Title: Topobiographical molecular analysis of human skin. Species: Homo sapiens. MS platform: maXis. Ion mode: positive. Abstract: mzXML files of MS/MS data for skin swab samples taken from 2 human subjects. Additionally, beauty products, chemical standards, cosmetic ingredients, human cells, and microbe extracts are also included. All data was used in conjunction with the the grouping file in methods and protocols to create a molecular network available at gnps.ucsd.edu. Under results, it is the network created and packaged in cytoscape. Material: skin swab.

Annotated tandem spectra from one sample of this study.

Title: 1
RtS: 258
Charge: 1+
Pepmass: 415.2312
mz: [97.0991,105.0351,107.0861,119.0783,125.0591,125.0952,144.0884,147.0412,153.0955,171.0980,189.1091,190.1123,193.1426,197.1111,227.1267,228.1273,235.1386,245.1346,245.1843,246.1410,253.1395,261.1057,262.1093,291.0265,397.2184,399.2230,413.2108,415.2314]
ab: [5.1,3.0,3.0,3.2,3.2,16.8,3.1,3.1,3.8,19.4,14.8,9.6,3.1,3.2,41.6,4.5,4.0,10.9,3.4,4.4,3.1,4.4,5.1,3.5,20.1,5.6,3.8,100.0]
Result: Ion formula C21H35O8+; adduct and structure open. May be an in-source fragment.
Peak assignments: 97.0991 = C7H13+ | 107.0861 = C8H11+ | 125.0591 = C7H9O2+ | 125.0952 = C8H13O+ | 189.1091 = C9H17O4+ | 193.1426 = C9H21O4+ | 227.1267 = C12H19O4+ | 245.1346 = C12H21O5+ | 253.1395 = C14H21O4+ | 397.2184 = C21H33O7+ (H2O lost) | 415.2314 = precursor

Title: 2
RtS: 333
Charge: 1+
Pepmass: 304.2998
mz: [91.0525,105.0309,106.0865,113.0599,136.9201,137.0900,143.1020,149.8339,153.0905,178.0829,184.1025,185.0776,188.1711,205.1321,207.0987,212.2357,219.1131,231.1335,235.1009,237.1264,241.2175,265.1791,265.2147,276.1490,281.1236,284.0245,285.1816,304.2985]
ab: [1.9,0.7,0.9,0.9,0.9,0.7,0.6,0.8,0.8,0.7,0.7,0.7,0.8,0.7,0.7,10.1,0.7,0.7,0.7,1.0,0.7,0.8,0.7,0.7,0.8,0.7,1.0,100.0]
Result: Ion formula C21H38N+; adduct and structure open. Likely class: Benzene and substituted derivatives.
Peak assignments: 91.0525 = C7H7+ | 212.2357 = C14H30N+ (C7H8 lost) | 304.2985 = precursor

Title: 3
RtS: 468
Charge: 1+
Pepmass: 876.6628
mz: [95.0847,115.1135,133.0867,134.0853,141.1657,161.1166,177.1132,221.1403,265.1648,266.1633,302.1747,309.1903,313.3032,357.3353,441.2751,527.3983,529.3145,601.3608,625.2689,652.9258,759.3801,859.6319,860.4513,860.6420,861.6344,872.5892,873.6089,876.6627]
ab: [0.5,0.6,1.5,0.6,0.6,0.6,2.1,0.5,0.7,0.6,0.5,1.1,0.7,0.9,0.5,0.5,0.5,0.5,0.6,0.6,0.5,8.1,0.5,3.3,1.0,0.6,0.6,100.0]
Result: Ion formula C44H94NO15+; adduct and structure open.
Peak assignments: 95.0847 = C7H11+ | 133.0867 = C6H13O3+ | 161.1166 = C8H17O3+ | 265.1648 = C12H25O6+ | 302.1747 = C18H24NO3+ | 309.1903 = C14H29O7+ | 357.3353 = C22H45O3+ | 441.2751 = C31H37O2+ | 859.6319 = C44H91O15+ (NH3 lost) | 876.6627 = precursor

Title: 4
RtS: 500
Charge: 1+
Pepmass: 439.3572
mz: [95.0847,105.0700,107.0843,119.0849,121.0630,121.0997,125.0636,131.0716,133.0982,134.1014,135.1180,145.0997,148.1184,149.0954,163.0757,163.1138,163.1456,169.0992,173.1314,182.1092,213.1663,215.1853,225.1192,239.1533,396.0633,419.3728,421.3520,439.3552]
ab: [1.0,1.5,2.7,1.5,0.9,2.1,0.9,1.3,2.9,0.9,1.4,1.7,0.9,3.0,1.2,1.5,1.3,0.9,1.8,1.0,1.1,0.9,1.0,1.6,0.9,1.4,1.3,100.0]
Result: Ion formula C30H47O2+; adduct and structure open.
Peak assignments: 95.0847 = C7H11+ | 105.0700 = C8H9+ | 107.0843 = C8H11+ | 119.0849 = C9H11+ | 121.0630 = C8H9O+ | 121.0997 = C9H13+ | 135.1180 = C10H15+ | 145.0997 = C11H13+ | 149.0954 = C10H13O+ | 163.0757 = C10H11O2+ | 163.1456 = C12H19+ | 169.0992 = C13H13+ | 173.1314 = C13H17+ | 439.3552 = precursor

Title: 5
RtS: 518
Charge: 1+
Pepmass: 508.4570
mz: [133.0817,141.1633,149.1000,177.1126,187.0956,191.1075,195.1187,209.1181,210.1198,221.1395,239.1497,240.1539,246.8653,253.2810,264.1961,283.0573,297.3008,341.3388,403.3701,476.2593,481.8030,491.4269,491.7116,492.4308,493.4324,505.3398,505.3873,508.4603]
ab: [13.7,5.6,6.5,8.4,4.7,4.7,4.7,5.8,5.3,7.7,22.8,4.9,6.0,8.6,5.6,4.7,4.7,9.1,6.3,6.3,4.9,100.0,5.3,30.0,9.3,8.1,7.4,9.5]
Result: Likely formula C28H58O6 ([M+NH4]+, ion C28H62NO6+).
Peak assignments: 141.1633 = C10H21+ | 187.0956 = C9H15O4+ | 491.4269 = C28H59O6+ (NH3 lost) | 508.4603 = precursor
Candidates for C28H58O6 [M+NH4]+, with the chance of each: 2-[2-[2-[2-(2-octadecoxyethoxy)ethoxy]ethoxy]ethoxy]ethanol, CCCCCCCCCCCCCCCCCCOCCOCCOCCOCCOCCO: 0.44 | none of these: 0.56
